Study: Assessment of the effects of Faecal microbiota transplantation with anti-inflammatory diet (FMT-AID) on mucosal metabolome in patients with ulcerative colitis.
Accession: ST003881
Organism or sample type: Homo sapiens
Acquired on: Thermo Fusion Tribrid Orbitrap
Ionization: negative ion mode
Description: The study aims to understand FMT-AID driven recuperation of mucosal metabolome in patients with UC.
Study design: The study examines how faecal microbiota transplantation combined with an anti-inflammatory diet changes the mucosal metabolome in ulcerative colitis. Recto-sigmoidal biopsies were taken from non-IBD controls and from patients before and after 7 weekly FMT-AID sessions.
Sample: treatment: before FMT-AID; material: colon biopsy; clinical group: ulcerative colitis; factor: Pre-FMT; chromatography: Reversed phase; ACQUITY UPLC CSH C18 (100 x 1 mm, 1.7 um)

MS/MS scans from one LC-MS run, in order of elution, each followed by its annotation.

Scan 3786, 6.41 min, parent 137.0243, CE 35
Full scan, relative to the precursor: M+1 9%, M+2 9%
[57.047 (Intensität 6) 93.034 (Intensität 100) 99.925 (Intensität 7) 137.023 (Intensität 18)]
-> C7H5O3-; most likely C7H6O3 as [M-H]-. No structure assigned.
Candidates for C7H6O3 [M-H]-, with the chance of each: Salicylic acid, O=C(O)c1ccccc1O (0.34) | 4-Hydroxybenzoic acid, O=C(O)c1ccc(O)cc1 (0.04) | 3-hydroxybenzoic acid, O=C(O)c1cccc(O)c1 (0.03) | none of these (0.59)
Peaks: 93.034 C6H5O- loss of CO2 | 137.023 C7H5O3- (precursor)

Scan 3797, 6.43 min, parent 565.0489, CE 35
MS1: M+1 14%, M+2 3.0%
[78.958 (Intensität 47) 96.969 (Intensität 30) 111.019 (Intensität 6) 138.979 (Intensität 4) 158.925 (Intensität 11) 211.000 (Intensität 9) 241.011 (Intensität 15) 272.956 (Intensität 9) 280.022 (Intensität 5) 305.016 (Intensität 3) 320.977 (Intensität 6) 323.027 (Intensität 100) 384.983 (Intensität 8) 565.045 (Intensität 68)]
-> [M-H]-, C15H24N2O17P2, O=c1nc(O)ccn1C1OC(COP(=O)(O)OP(=O)(O)OC2OC(CO)C(O)C(O)C2O)C(O)C1O, Uridine diphosphate glucose [level 2] A positional isomer or stereoisomer could give the same spectrum.
Peaks: 78.958 O3P- | 96.969 H2O4P- | 111.019 C4H3N2O2- | 138.979 C2H4O5P- | 211.000 C5H8O7P- | 241.011 C6H10O8P- | 280.022 C8H11NO8P- | 305.016 C9H10N2O8P- | 320.977 C6H11O11P2- | 323.027 C9H12N2O9P- | 384.983 C9H11N2O11P2- | 565.045 C15H23N2O17P2- (precursor)

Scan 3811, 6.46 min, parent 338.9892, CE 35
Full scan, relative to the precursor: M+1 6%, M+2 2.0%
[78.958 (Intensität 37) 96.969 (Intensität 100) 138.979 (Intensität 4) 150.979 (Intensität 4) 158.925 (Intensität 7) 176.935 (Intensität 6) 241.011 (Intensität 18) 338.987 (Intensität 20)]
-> C6H13O12P2-; most likely C6H14O12P2 as [M-H]-. No structure assigned.
Candidates for C6H14O12P2 [M-H]-, with the chance of each: Fosfructose, O=P(O)(O)OCC1OC(O)(COP(=O)(O)O)C(O)C1O (0.30) | 1,6-di-O-phosphono-fructose, O=C(COP(=O)(O)O)C(O)C(O)C(O)COP(=O)(O)O (0.14) | Fructose 2,6-bisphosphate, O=P(O)(O)OCC1OC(CO)(OP(=O)(O)O)C(O)C1O (0.13) | none of these (0.43)
Peaks: 78.958 O3P- | 96.969 H2O4P- | 241.011 C6H10O8P- loss of H3PO4 | 338.987 C6H13O12P2- (precursor)

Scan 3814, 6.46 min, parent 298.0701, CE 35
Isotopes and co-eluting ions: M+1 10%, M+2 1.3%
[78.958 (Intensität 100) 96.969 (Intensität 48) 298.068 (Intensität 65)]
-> Composition C9H17NO8P-; not identified further.
Peaks: 78.958 O3P- | 96.969 H2O4P- | 298.068 C9H17NO8P- (precursor)

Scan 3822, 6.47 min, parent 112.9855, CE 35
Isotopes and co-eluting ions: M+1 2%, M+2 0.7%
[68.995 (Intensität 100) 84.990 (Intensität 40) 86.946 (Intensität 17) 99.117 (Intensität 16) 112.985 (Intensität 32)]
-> C2F3O2-; most likely C2HF3O2 as [M-H]-. No structure assigned.
Candidates for C2HF3O2 [M-H]-, with the chance of each: Trifluoroacetic acid, O=C(O)C(F)(F)F (0.43) | 2,2-difluoro-2-hydroxyacetyl fluoride, O=C(F)C(O)(F)F (0.15) | none of these (0.42)
Peaks: 68.995 CF3- loss of CO2 | 84.990 CF3O- loss of CO | 112.985 C2F3O2- (precursor)

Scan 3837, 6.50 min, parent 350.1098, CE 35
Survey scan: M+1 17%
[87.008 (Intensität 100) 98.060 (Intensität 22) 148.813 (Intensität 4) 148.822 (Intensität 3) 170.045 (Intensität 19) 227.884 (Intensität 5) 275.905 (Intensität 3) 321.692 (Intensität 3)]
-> C13H20NO10-; most likely C13H21NO10 as [M-H]-. No structure assigned.
Candidates for C13H21NO10 [M-H]-, with the chance of each: N-Acetyl-9-O-acetylneuraminic acid, CC(=O)NC1C(O)CC(O)(C(=O)O)OC1C(O)C(O)COC(C)=O (0.49) | 7-O-Acetyl-N-acetylneuraminic acid, CC(=O)NC1C(O)CC(O)(C(=O)O)OC1C(OC(C)=O)C(O)CO (0.11) | CC(=O)NC1C(OC(C)=O)CC(O)(C(=O)O)OC1C(O)C(O)CO (0.06) | CC(=O)NC1C(O)CC(O)(C(=O)O)OC1C(O)C(CO)OC(C)=O (0.04) | none of these (0.30)
Peaks: 87.008 C3H3O3- | 98.060 C5H8NO- | 170.045 C7H8NO4-

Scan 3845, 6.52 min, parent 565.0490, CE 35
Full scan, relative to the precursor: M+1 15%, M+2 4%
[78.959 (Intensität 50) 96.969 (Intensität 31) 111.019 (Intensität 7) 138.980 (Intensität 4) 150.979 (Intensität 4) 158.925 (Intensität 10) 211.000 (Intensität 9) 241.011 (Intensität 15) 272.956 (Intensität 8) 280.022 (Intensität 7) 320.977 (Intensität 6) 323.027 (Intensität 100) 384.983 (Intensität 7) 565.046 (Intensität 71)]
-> C15H24N2O17P2, seen as [M-H]-. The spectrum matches Uridine diphosphate glucose, O=c1nc(O)ccn1C1OC(COP(=O)(O)OP(=O)(O)OC2OC(CO)C(O)C(O)C2O)C(O)C1O (MSI level 2). No standard was run, so an isomer is possible.
Peaks: 78.959 O3P- | 96.969 H2O4P- | 111.019 C4H3N2O2- | 138.980 C2H4O5P- | 150.979 C3H4O5P- | 211.000 C5H8O7P- | 241.011 C6H10O8P- | 280.022 C8H11NO8P- | 320.977 C6H11O11P2- | 384.983 C9H11N2O11P2- | 565.046 C15H23N2O17P2- (precursor)

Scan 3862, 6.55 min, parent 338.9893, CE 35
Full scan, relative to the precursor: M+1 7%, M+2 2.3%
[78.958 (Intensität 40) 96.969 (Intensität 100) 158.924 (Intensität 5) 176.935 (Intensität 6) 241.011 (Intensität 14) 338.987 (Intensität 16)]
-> C6H13O12P2-; most likely C6H14O12P2 as [M-H]-. No structure assigned.
Candidates for C6H14O12P2 [M-H]-, with the chance of each: Fosfructose, O=P(O)(O)OCC1OC(O)(COP(=O)(O)O)C(O)C1O (0.30) | 1,6-di-O-phosphono-fructose, O=C(COP(=O)(O)O)C(O)C(O)C(O)COP(=O)(O)O (0.14) | Fructose 2,6-bisphosphate, O=P(O)(O)OCC1OC(CO)(OP(=O)(O)O)C(O)C1O (0.13) | none of these (0.43)
Peaks: 78.958 O3P- | 96.969 H2O4P- | 241.011 C6H10O8P- loss of H3PO4 | 338.987 C6H13O12P2- (precursor)

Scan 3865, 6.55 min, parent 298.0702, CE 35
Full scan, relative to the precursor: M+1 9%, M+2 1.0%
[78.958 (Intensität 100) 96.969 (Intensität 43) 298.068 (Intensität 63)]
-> C9H17NO8P-; most likely C9H18NO8P as [M-H]-. No structure assigned.
Candidates for C9H18NO8P [M-H]-, with the chance of each: O=C(O)C1CCCN1CC(O)C(O)COP(=O)(O)O (0.38) | Phosphopantothenic acid, CC(C)(COP(=O)(O)O)C(O)C(=O)NCCC(=O)O (0.22) | none of these (0.40)
Peaks: 78.958 O3P- | 96.969 H2O4P- | 298.068 C9H17NO8P- (precursor)

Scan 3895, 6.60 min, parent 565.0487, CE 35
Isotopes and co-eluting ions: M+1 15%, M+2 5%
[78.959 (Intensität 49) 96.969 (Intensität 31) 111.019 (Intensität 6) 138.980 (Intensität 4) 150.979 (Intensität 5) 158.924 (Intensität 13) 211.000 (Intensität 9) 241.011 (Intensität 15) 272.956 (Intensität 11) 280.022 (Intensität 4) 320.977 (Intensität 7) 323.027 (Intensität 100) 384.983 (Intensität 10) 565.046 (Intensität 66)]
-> [M-H]-, C15H24N2O17P2, O=c1nc(O)ccn1C1OC(COP(=O)(O)OP(=O)(O)OC2OC(CO)C(O)C(O)C2O)C(O)C1O, Uridine diphosphate glucose [level 2] No standard was run, so an isomer is possible.
Peaks: 78.959 O3P- | 96.969 H2O4P- | 111.019 C4H3N2O2- | 138.980 C2H4O5P- | 150.979 C3H4O5P- | 211.000 C5H8O7P- | 241.011 C6H10O8P- | 280.022 C8H11NO8P- | 320.977 C6H11O11P2- | 384.983 C9H11N2O11P2- | 565.046 C15H23N2O17P2- (precursor)

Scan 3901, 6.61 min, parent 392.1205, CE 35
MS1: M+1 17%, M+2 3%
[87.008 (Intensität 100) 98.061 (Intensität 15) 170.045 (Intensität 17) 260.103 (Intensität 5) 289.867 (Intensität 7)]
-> C15H22NO11-; most likely C15H23NO11 as [M-H]-. No structure assigned.
Candidates for C15H23NO11 [M-H]-, with the chance of each: CC(=O)NC1C(O)CC(O)(C(=O)O)OC1C(O)C(COC(C)=O)OC(C)=O (0.18) | CC(=O)NC1C(O)CC(O)(C(=O)O)OC1C(OC(C)=O)C(O)COC(C)=O (0.12) | CC(=O)NC(C(O)CC(=O)C(=O)O)C(O)C(OC(C)=O)C(O)COC(C)=O (0.03) | none of these (0.67)
Peaks: 87.008 C3H3O3- | 98.061 C5H8NO- | 170.045 C7H8NO4-

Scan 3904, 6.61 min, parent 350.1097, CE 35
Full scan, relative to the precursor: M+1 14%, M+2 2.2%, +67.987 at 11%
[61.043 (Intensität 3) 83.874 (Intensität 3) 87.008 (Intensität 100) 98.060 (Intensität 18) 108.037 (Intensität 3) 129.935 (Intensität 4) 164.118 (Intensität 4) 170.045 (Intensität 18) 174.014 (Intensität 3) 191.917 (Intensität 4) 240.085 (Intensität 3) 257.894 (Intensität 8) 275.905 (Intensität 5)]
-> C13H20NO10-; most likely C13H21NO10 as [M-H]-. No structure assigned.
Candidates for C13H21NO10 [M-H]-, with the chance of each: N-Acetyl-9-O-acetylneuraminic acid, CC(=O)NC1C(O)CC(O)(C(=O)O)OC1C(O)C(O)COC(C)=O (0.49) | 7-O-Acetyl-N-acetylneuraminic acid, CC(=O)NC1C(O)CC(O)(C(=O)O)OC1C(OC(C)=O)C(O)CO (0.11) | CC(=O)NC1C(OC(C)=O)CC(O)(C(=O)O)OC1C(O)C(O)CO (0.06) | CC(=O)NC1C(O)CC(O)(C(=O)O)OC1C(O)C(CO)OC(C)=O (0.04) | none of these (0.30)
Peaks: 87.008 C3H3O3- | 98.060 C5H8NO- | 170.045 C7H8NO4-

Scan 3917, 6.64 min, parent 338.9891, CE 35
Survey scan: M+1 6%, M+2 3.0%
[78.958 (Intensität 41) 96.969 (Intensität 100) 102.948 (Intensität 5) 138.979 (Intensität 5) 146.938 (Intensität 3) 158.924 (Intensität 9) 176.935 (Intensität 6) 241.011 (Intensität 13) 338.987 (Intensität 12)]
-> C6H13O12P2-; most likely C6H14O12P2 as [M-H]-. No structure assigned.
Candidates for C6H14O12P2 [M-H]-, with the chance of each: Fosfructose, O=P(O)(O)OCC1OC(O)(COP(=O)(O)O)C(O)C1O (0.30) | 1,6-di-O-phosphono-fructose, O=C(COP(=O)(O)O)C(O)C(O)C(O)COP(=O)(O)O (0.14) | Fructose 2,6-bisphosphate, O=P(O)(O)OCC1OC(CO)(OP(=O)(O)O)C(O)C1O (0.13) | none of these (0.43)
Peaks: 78.958 O3P- | 96.969 H2O4P- | 138.979 C2H4O5P- | 241.011 C6H10O8P- loss of H3PO4 | 338.987 C6H13O12P2- (precursor)

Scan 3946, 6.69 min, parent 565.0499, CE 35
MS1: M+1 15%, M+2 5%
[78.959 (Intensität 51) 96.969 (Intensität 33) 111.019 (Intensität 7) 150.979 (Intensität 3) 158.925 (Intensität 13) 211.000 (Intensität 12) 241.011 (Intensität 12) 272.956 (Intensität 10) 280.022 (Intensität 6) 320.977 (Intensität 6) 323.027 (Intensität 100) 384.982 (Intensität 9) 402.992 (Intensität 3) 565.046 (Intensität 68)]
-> [M-H]-, C15H24N2O17P2, O(P(=O)(O)OCC1OC(n2ccc(O)nc2=O)C(O)C1O)P(=O)(O)OC1OC(CO)C(O)C(O)C1O, Uridine diphosphate glucose [level 2] Regioisomers cannot be ruled out by MS2.
Peaks: 78.959 O3P- | 96.969 H2O4P- | 111.019 C4H3N2O2- | 150.979 C3H4O5P- | 211.000 C5H8O7P- | 241.011 C6H10O8P- | 280.022 C8H11NO8P- | 320.977 C6H11O11P2- | 384.982 C9H11N2O11P2- | 402.992 C9H13N2O12P2- | 565.046 C15H23N2O17P2- (precursor)

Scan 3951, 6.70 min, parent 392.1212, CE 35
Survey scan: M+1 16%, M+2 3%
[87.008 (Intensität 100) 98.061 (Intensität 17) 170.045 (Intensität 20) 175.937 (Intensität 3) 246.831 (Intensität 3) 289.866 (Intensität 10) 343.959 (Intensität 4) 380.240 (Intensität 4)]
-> C15H22NO11-; most likely C15H23NO11 as [M-H]-. No structure assigned. Class: Organooxygen compounds.
Candidates for C15H23NO11 [M-H]-, with the chance of each: CC(=O)NC1C(O)CC(O)(C(=O)O)OC1C(O)C(COC(C)=O)OC(C)=O (0.18) | CC(=O)NC1C(O)CC(O)(C(=O)O)OC1C(OC(C)=O)C(O)COC(C)=O (0.12) | CC(=O)NC(C(O)CC(=O)C(=O)O)C(O)C(OC(C)=O)C(O)COC(C)=O (0.03) | none of these (0.67)
Peaks: 87.008 C3H3O3- | 98.061 C5H8NO- | 170.045 C7H8NO4-

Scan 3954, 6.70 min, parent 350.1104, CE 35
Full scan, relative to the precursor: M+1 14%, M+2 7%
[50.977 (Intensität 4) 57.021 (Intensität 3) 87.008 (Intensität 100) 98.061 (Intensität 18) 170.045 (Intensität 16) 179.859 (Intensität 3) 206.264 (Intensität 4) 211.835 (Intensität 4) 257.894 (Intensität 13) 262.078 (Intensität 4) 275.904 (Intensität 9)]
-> C13H20NO10-; most likely C13H21NO10 as [M-H]-. No structure assigned. Class: Organooxygen compounds.
Candidates for C13H21NO10 [M-H]-, with the chance of each: N-Acetyl-9-O-acetylneuraminic acid, CC(=O)NC1C(O)CC(O)(C(=O)O)OC1C(O)C(O)COC(C)=O (0.49) | 7-O-Acetyl-N-acetylneuraminic acid, CC(=O)NC1C(O)CC(O)(C(=O)O)OC1C(OC(C)=O)C(O)CO (0.11) | CC(=O)NC1C(OC(C)=O)CC(O)(C(=O)O)OC1C(O)C(O)CO (0.06) | CC(=O)NC1C(O)CC(O)(C(=O)O)OC1C(O)C(CO)OC(C)=O (0.04) | none of these (0.30)
Peaks: 87.008 C3H3O3- | 98.061 C5H8NO- | 170.045 C7H8NO4-

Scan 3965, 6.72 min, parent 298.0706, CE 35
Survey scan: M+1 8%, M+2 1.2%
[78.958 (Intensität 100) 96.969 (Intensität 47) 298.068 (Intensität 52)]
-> C9H17NO8P-; most likely C9H18NO8P as [M-H]-. No structure assigned.
Candidates for C9H18NO8P [M-H]-, with the chance of each: O=C(O)C1CCCN1CC(O)C(O)COP(=O)(O)O (0.38) | Phosphopantothenic acid, CC(C)(COP(=O)(O)O)C(O)C(=O)NCCC(=O)O (0.22) | none of these (0.40)
Peaks: 78.958 O3P- | 96.969 H2O4P- | 298.068 C9H17NO8P- (precursor)

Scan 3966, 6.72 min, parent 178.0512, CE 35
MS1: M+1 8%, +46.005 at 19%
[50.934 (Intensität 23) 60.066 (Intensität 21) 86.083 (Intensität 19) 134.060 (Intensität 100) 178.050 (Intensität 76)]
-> C9H8NO3-; most likely C9H9NO3 as [M-H]-. No structure assigned.
Candidates for C9H9NO3 [M-H]-, with the chance of each: 4-Acetamidobenzoic acid, CC(=O)Nc1ccc(C(=O)O)cc1 (0.34) | Hippuric acid, O=C(O)CNC(=O)c1ccccc1 (0.06) | none of these (0.60)
Peaks: 134.060 C8H8NO- loss of CO2 | 178.050 C9H8NO3- (precursor)

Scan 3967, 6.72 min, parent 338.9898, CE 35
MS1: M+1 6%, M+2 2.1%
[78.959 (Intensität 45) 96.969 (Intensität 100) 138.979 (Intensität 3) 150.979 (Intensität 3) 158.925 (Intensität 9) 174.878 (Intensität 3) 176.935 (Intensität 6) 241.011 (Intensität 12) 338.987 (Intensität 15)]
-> C6H13O12P2-; most likely C6H14O12P2 as [M-H]-. No structure assigned.
Candidates for C6H14O12P2 [M-H]-, with the chance of each: Fosfructose, O=P(O)(O)OCC1OC(O)(COP(=O)(O)O)C(O)C1O (0.30) | 1,6-di-O-phosphono-fructose, O=C(COP(=O)(O)O)C(O)C(O)C(O)COP(=O)(O)O (0.14) | Fructose 2,6-bisphosphate, O=P(O)(O)OCC1OC(CO)(OP(=O)(O)O)C(O)C1O (0.13) | none of these (0.43)
Peaks: 78.959 O3P- | 96.969 H2O4P- | 241.011 C6H10O8P- loss of H3PO4 | 338.987 C6H13O12P2- (precursor)

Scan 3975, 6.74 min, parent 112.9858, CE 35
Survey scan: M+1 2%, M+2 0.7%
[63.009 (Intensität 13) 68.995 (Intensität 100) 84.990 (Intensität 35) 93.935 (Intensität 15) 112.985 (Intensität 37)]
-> C2F3O2-; most likely C2HF3O2 as [M-H]-. No structure assigned.
Candidates for C2HF3O2 [M-H]-, with the chance of each: Trifluoroacetic acid, O=C(O)C(F)(F)F (0.41) | 2,2-difluoro-2-hydroxyacetyl fluoride, O=C(F)C(O)(F)F (0.24) | none of these (0.35)
Peaks: 68.995 CF3- loss of CO2 | 84.990 CF3O- loss of CO | 112.985 C2F3O2- (precursor)

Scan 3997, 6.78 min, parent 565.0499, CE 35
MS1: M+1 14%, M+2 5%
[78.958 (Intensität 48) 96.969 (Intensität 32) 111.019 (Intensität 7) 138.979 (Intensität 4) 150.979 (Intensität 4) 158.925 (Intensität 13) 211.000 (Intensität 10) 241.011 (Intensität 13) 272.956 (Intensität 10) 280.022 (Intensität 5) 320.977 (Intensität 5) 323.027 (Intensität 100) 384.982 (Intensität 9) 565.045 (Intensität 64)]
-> Neutral formula C15H24N2O17P2 ([M-H]-); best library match Uridine diphosphate glucose, SMILES O=c1nc(O)ccn1C1OC(COP(=O)(O)OP(=O)(O)OC2OC(CO)C(O)C(O)C2O)C(O)C1O. No standard was run, so an isomer is possible.
Peaks: 78.958 O3P- | 96.969 H2O4P- | 111.019 C4H3N2O2- | 138.979 C2H4O5P- | 150.979 C3H4O5P- | 211.000 C5H8O7P- | 241.011 C6H10O8P- | 280.022 C8H11NO8P- | 320.977 C6H11O11P2- | 384.982 C9H11N2O11P2- | 565.045 C15H23N2O17P2- (precursor)

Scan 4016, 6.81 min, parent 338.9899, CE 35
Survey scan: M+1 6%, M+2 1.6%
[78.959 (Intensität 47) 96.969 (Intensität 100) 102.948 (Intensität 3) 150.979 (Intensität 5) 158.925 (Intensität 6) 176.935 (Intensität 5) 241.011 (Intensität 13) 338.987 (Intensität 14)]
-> C6H13O12P2-; most likely C6H14O12P2 as [M-H]-. No structure assigned.
Candidates for C6H14O12P2 [M-H]-, with the chance of each: Fosfructose, O=P(O)(O)OCC1OC(O)(COP(=O)(O)O)C(O)C1O (0.30) | 1,6-di-O-phosphono-fructose, O=C(COP(=O)(O)O)C(O)C(O)C(O)COP(=O)(O)O (0.14) | Fructose 2,6-bisphosphate, O=P(O)(O)OCC1OC(CO)(OP(=O)(O)O)C(O)C1O (0.13) | none of these (0.43)
Peaks: 78.959 O3P- | 96.969 H2O4P- | 150.979 C3H4O5P- | 241.011 C6H10O8P- loss of H3PO4 | 338.987 C6H13O12P2- (precursor)

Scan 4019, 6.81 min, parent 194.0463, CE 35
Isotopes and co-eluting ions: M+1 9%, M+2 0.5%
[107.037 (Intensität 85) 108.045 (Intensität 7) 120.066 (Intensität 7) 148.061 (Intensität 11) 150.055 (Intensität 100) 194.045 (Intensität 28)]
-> [M-H]- of C9H9NO4: N-Acetyl Mesalazine, CC(=O)Nc1ccc(O)c(C(=O)O)c1.
Candidates for C9H9NO4 [M-H]-, with the chance of each: N-Acetyl Mesalazine, CC(=O)Nc1ccc(O)c(C(=O)O)c1 (0.96) | none of these (0.04)
Peaks: 107.037 C6H5NO-• | 108.045 C6H6NO- loss of C3H2O3 | 150.055 C8H8NO2- loss of CO2 | 194.045 C9H8NO4- (precursor)

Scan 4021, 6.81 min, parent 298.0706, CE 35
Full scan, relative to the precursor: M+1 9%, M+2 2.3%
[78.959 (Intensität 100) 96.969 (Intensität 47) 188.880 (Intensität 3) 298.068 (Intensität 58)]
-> C9H17NO8P-; most likely C9H18NO8P as [M-H]-. No structure assigned.
Candidates for C9H18NO8P [M-H]-, with the chance of each: Phosphopantothenic acid, CC(C)(COP(=O)(O)O)C(O)C(=O)NCCC(=O)O (0.42) | CC(=O)NC1C(O)CC(COP(=O)(O)O)C(O)C1O (0.07) | none of these (0.51)
Peaks: 78.959 O3P- | 96.969 H2O4P- | 298.068 C9H17NO8P- (precursor)

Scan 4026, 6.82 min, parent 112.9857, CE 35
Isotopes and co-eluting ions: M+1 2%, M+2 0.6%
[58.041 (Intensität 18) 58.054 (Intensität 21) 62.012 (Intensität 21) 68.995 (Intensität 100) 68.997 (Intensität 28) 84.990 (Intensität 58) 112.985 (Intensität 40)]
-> C2F3O2-; most likely C2HF3O2 as [M-H]-. No structure assigned.
Candidates for C2HF3O2 [M-H]-, with the chance of each: Trifluoroacetic acid, O=C(O)C(F)(F)F (0.46) | 2,2-difluoro-2-hydroxyacetyl fluoride, O=C(F)C(O)(F)F (0.15) | fluoro 2,2-difluoroacetate, O=C(OF)C(F)F (0.04) | none of these (0.35)
Peaks: 68.995 CF3- loss of CO2 | 84.990 CF3O- loss of CO | 112.985 C2F3O2- (precursor)

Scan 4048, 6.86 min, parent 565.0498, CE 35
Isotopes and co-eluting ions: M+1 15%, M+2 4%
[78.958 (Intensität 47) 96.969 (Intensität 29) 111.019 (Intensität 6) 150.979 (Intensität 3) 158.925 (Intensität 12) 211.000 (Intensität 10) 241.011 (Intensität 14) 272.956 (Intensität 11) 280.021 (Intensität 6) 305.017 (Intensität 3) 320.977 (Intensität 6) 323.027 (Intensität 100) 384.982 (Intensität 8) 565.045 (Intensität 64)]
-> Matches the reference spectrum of Uridine diphosphate glucose. Formula C15H24N2O17P2, ion [M-H]-, structure O=c1nc(O)ccn1C1OC(COP(=O)(O)OP(=O)(O)OC2OC(CO)C(O)C(O)C2O)C(O)C1O. No standard was run, so an isomer is possible.
Peaks: 78.958 O3P- | 96.969 H2O4P- | 111.019 C4H3N2O2- | 150.979 C3H4O5P- | 211.000 C5H8O7P- | 241.011 C6H10O8P- | 280.021 C8H11NO8P- | 305.017 C9H10N2O8P- | 320.977 C6H11O11P2- | 323.027 C9H12N2O9P- | 384.982 C9H11N2O11P2- | 565.045 C15H23N2O17P2- (precursor)

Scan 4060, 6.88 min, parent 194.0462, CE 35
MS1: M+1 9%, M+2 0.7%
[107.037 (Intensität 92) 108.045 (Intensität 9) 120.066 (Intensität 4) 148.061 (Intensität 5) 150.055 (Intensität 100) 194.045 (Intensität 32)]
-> [M-H]- of C9H9NO4: N-Acetyl Mesalazine, CC(=O)Nc1ccc(O)c(C(=O)O)c1.
Candidates for C9H9NO4 [M-H]-, with the chance of each: N-Acetyl Mesalazine, CC(=O)Nc1ccc(O)c(C(=O)O)c1 (0.96) | none of these (0.04)
Peaks: 107.037 C6H5NO-• | 108.045 C6H6NO- loss of C3H2O3 | 150.055 C8H8NO2- loss of CO2 | 194.045 C9H8NO4- (precursor)

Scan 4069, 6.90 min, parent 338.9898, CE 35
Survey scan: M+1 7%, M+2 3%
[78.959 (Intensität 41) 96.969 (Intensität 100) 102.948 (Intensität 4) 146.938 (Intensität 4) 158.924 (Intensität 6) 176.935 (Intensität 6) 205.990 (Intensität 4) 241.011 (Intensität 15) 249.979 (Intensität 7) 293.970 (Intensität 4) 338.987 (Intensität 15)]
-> C6H13O12P2-; most likely C6H14O12P2 as [M-H]-. No structure assigned. Class: Organooxygen compounds.
Candidates for C6H14O12P2 [M-H]-, with the chance of each: Fosfructose, O=P(O)(O)OCC1OC(O)(COP(=O)(O)O)C(O)C1O (0.30) | 1,6-di-O-phosphono-fructose, O=C(COP(=O)(O)O)C(O)C(O)C(O)COP(=O)(O)O (0.14) | Fructose 2,6-bisphosphate, O=P(O)(O)OCC1OC(CO)(OP(=O)(O)O)C(O)C1O (0.13) | none of these (0.43)
Peaks: 78.959 O3P- | 96.969 H2O4P- | 241.011 C6H10O8P- loss of H3PO4 | 338.987 C6H13O12P2- (precursor)

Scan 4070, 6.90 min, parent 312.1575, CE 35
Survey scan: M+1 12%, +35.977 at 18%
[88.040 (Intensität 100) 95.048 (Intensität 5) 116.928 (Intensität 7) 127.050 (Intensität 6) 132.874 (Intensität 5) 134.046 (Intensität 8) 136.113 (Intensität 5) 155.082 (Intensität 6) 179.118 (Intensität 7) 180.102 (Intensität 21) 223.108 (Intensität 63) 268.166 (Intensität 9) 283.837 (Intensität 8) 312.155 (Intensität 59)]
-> Composition C14H22N3O5-; not identified further.
Peaks: 88.040 C3H6NO2- | 127.050 C5H7N2O2- | 134.046 C4H8NO4- | 136.113 C9H14N- | 155.082 C7H11N2O2- | 179.118 C10H15N2O- | 180.102 C10H14NO2- | 223.108 C11H15N2O3- loss of C3H7NO2 | 268.166 C13H22N3O3- loss of CO2 | 312.155 C14H22N3O5- (precursor)

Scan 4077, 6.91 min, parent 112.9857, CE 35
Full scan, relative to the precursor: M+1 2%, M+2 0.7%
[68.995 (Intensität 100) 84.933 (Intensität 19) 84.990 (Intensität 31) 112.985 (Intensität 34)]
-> C2F3O2-; most likely C2HF3O2 as [M-H]-. No structure assigned.
Candidates for C2HF3O2 [M-H]-, with the chance of each: Trifluoroacetic acid, O=C(O)C(F)(F)F (0.41) | 2,2-difluoro-2-hydroxyacetyl fluoride, O=C(F)C(O)(F)F (0.25) | none of these (0.34)
Peaks: 68.995 CF3- loss of CO2 | 84.990 CF3O- loss of CO | 112.985 C2F3O2- (precursor)
